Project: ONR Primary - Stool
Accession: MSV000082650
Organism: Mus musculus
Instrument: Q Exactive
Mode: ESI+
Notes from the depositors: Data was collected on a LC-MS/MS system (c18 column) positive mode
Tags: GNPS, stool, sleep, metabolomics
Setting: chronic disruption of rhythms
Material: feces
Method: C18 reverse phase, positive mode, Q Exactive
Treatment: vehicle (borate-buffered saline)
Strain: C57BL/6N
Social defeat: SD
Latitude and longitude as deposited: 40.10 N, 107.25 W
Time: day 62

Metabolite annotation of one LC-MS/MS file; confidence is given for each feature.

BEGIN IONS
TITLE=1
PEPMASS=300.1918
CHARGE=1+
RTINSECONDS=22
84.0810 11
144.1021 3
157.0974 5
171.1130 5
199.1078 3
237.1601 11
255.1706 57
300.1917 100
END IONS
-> Ion formula probably C14H26N3O4+.
Fragment ions: m/z 84.0810 C5H10N+; m/z 144.1021 C7H14NO2+; m/z 157.0974 C7H13N2O2+; m/z 171.1130 C8H15N2O2+; m/z 199.1078 C9H15N2O3+; m/z 237.1601 C13H21N2O2+; m/z 255.1706 C13H23N2O3+; m/z 300.1917 C14H26N3O4+ precursor

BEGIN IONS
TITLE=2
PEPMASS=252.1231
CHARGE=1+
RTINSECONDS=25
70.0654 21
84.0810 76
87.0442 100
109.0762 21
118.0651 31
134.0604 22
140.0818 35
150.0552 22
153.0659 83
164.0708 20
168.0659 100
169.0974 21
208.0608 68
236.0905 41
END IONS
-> The ion is C13H18NO4+.
Fragment ions: m/z 70.0654 C4H8N+; m/z 84.0810 C5H10N+; m/z 87.0442 C4H7O2+; m/z 118.0651 C8H8N+; m/z 134.0604 C8H8NO+; m/z 150.0552 C8H8NO2+; m/z 164.0708 C9H10NO2+; m/z 168.0659 C8H10NO3+; m/z 208.0608 C10H10NO4+

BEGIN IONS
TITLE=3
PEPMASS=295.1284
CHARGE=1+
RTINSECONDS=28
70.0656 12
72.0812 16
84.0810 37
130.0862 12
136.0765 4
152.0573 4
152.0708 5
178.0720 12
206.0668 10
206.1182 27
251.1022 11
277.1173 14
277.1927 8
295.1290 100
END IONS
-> Likely formula C14H18N2O5 ([M+H]+, ion C14H19N2O5+).
Fragment ions: m/z 70.0656 C4H8N+; m/z 72.0812 C4H10N+; m/z 84.0810 C5H10N+; m/z 130.0862 C6H12NO2+; m/z 136.0765 C8H10NO+; m/z 152.0573 C7H8N2O2+•; m/z 152.0708 C8H10NO2+; m/z 178.0720 C6H12NO5+; m/z 206.1182 C12H16NO2+; m/z 251.1022 C12H15N2O4+; m/z 277.1173 C14H17N2O4+; m/z 295.1290 C14H19N2O5+ precursor

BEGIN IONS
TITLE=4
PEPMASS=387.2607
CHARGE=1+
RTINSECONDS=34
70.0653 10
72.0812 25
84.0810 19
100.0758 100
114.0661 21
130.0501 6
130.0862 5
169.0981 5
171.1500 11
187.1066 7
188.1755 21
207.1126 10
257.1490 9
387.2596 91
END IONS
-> Likely formula C18H34N4O5 ([M+H]+, ion C18H35N4O5+).
Fragment ions: m/z 70.0653 C4H8N+; m/z 72.0812 C4H10N+; m/z 84.0810 C5H10N+; m/z 100.0758 C5H10NO+; m/z 114.0661 C4H8N3O+; m/z 130.0501 C5H8NO3+; m/z 130.0862 C6H12NO2+; m/z 169.0981 C8H13N2O2+; m/z 171.1500 C9H19N2O+; m/z 188.1755 C9H22N3O+; m/z 207.1126 C11H15N2O2+; m/z 257.1490 C12H21N2O4+; m/z 387.2596 C18H35N4O5+ precursor

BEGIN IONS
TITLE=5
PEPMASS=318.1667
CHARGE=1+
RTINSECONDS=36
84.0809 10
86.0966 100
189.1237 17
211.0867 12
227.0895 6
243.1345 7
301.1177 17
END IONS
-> Likely formula C13H23N3O6 ([M+H]+, ion C13H24N3O6+).
Chance of each structure for C13H23N3O6 [M+H]+: gamma-Glu-Leu-Gly, CC(C)CC(NC(=O)CCC(N)C(=O)O)C(=O)NCC(=O)O (0.17); something else (0.83)
Fragment ions: m/z 84.0809 C5H10N+; m/z 86.0966 C5H12N+; m/z 189.1237 C8H17N2O3+; m/z 243.1345 C11H19N2O4+

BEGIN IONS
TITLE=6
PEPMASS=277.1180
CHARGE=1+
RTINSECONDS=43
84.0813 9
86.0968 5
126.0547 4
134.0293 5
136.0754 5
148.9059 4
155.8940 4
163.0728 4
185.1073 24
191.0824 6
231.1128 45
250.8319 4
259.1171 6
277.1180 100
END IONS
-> Likely formula C14H16N2O4 ([M+H]+, ion C14H17N2O4+).
Fragment ions: m/z 84.0813 C5H10N+; m/z 86.0968 C5H12N+; m/z 126.0547 C6H8NO2+; m/z 136.0754 C8H10NO+; m/z 185.1073 C12H13N2+; m/z 191.0824 C10H11N2O2+; m/z 231.1128 C13H15N2O2+; m/z 277.1180 C14H17N2O4+ precursor

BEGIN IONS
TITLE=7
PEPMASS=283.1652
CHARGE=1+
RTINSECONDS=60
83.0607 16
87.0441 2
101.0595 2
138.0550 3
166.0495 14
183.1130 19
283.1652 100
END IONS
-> Ion formula probably C14H23N2O4+. This ion alone may not settle the call.
Fragment ions: m/z 83.0607 C4H7N2+; m/z 87.0441 C4H7O2+; m/z 101.0595 C5H9O2+; m/z 138.0550 C7H8NO2+; m/z 166.0495 C8H8NO3+; m/z 183.1130 C9H15N2O2+; m/z 283.1652 C14H23N2O4+ precursor

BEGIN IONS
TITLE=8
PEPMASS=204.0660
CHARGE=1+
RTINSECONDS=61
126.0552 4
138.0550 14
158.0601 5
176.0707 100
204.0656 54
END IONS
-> Likely formula C11H9NO3 ([M+H]+, ion C11H10NO3+). Likely class: Quinolines and derivatives.
Fragment ions: m/z 138.0550 C7H8NO2+; m/z 158.0601 C10H8NO+; m/z 176.0707 C10H10NO2+; m/z 204.0656 C11H10NO3+ precursor
